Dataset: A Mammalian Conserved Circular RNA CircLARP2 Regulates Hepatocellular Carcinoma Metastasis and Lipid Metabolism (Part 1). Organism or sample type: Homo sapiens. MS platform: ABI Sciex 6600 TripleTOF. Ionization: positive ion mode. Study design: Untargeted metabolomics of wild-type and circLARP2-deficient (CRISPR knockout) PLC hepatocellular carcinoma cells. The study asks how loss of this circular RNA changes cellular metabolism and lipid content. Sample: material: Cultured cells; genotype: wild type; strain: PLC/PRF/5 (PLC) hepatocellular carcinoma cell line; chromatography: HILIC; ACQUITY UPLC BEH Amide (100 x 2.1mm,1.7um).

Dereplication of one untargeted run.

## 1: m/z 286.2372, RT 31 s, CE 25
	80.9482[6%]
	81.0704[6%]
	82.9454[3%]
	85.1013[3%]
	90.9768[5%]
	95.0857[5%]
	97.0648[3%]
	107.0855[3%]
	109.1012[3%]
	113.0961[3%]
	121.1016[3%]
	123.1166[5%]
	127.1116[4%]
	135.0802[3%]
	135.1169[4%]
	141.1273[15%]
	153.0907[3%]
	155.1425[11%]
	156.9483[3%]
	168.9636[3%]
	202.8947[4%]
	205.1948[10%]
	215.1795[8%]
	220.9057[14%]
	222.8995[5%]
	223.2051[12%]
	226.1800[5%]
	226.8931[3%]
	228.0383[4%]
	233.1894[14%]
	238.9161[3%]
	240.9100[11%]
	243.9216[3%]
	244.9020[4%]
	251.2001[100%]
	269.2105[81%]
Ion C16H32NO3+, likely [M+NH4]+ of C16H28O3; structure open.
Fragment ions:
269.2105: C16H29O3+
251.2001: C16H27O2+
233.1894: C16H25O+
226.1800: C13H24NO2+
223.2051: C15H27O+
215.1795: C16H23+
205.1948: C15H25+
155.1425: C10H19O+
141.1273: C9H17O+
123.1166: C9H15+
95.0857: C7H11+
81.0704: C6H9+

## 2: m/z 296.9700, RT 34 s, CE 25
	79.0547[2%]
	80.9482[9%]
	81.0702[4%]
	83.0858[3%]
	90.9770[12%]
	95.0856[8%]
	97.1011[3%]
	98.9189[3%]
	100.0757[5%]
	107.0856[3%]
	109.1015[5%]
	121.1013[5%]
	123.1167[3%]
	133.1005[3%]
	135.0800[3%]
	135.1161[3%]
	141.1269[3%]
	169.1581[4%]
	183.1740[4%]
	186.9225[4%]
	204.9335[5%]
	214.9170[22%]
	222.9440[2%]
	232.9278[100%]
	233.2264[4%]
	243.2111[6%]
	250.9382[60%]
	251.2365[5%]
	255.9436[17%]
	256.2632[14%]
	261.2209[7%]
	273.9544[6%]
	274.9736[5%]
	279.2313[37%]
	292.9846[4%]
No annotation.

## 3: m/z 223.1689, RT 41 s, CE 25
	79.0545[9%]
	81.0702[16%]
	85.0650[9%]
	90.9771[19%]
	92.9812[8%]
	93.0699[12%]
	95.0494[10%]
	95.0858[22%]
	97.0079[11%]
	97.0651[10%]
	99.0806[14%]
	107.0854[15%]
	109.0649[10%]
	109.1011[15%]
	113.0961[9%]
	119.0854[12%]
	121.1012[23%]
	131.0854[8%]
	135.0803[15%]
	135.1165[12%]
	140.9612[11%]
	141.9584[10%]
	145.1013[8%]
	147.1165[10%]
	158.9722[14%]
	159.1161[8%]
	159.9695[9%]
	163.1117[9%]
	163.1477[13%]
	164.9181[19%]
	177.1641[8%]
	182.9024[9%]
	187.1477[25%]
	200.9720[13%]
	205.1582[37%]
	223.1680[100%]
Composition C14H23O2+; not identified further.
Fragment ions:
223.1680: C14H23O2+ precursor
205.1582: C14H21O+
187.1477: C14H19+
177.1641: C13H21+
163.1477: C12H19+
163.1117: C11H15O+
159.1161: C12H15+
147.1165: C11H15+
145.1013: C11H13+
135.1165: C10H15+
135.0803: C9H11O+
121.1012: C9H13+
119.0854: C9H11+
113.0961: C7H13O+
109.1011: C8H13+
109.0649: C7H9O+
107.0854: C8H11+
99.0806: C6H11O+
97.0651: C6H9O+
95.0858: C7H11+
95.0494: C6H7O+
93.0699: C7H9+
85.0650: C5H9O+
81.0702: C6H9+
79.0545: C6H7+

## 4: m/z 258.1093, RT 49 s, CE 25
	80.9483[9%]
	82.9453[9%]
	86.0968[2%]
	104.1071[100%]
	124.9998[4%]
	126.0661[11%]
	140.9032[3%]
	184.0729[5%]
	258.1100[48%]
Composition C8H21NO6P+; not identified further. Likely class: Glycerophospholipids.
Fragment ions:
258.1100: C8H21NO6P+ precursor
184.0729: C5H15NO4P+
104.1071: C5H14NO+

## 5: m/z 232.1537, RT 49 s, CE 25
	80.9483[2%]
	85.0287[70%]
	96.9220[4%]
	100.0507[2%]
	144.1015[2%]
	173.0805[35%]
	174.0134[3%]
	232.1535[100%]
Lipid: CAR 4:0 (C11H21NO4, [M+H]+).
Fragment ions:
232.1535: C11H22NO4+ precursor
173.0805: C8H13O4+
85.0287: C4H5O2+

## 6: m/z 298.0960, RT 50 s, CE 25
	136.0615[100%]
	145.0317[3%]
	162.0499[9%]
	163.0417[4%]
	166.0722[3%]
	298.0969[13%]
[M+H]+ of C11H15N5O3S: 5'-methylthioadenosine, CSCC1OC(n2cnc3c(N)ncnc32)C(O)C1O. Likely class: 5'-deoxyribonucleosides.
Possible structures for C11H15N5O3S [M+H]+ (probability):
5'-methylthioadenosine, CSCC1OC(n2cnc3c(N)ncnc32)C(O)C1O: 94%
none of these: 6%
Fragment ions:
298.0969: C11H16N5O3S+ precursor
136.0615: C5H6N5+ protonated adenine

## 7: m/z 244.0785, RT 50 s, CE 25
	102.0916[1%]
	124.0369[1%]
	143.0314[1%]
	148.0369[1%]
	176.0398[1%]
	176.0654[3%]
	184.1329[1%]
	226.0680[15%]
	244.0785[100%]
Ion C8H15NNaO6+, likely [M+Na]+ of C8H15NO6; structure open. Likely class: Organooxygen compounds.
Possible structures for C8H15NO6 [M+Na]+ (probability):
N-Acetyl-D-Mannosamine, CC(=O)NC(C=O)C(O)C(O)C(O)CO: 30%
N-acetylglucosamine, CC(=O)NC1C(O)OC(CO)C(O)C1O: 7%
none of these: 63%
Fragment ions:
244.0785: C8H15NNaO6+ precursor
226.0680: C8H13NNaO5+
143.0314: C4H8NaO4+
124.0369: C4H7NNaO2+
102.0916: C5H12NO+

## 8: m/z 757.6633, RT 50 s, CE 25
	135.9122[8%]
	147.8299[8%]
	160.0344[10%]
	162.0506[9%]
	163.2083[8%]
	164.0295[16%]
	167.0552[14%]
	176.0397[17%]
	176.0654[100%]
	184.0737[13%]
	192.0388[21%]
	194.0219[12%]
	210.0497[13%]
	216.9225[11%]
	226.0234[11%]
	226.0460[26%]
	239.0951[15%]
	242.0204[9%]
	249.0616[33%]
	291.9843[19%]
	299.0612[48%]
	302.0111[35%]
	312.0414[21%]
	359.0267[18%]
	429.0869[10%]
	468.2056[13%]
Not annotated.
